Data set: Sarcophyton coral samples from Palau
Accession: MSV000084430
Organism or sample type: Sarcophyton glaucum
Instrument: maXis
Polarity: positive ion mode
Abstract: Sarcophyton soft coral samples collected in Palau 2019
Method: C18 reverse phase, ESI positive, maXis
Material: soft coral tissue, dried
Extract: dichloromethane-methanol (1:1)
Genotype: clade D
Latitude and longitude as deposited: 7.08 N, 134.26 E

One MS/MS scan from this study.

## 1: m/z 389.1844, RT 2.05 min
163.0483 89 C6H6F3N2+
231.1170 100
233.0966 248 C17H13O+
234.1017 73
343.1407 999 C20H18F3N2+ (loss of C2H6O)
344.1434 171
357.1581 177 C21H20F3N2+ (loss of CH4O)
371.1772 99
387.1689 228
389.1855 850 precursor
Interpretation: Level 4: C22H23F3N2O | [M+H]+.
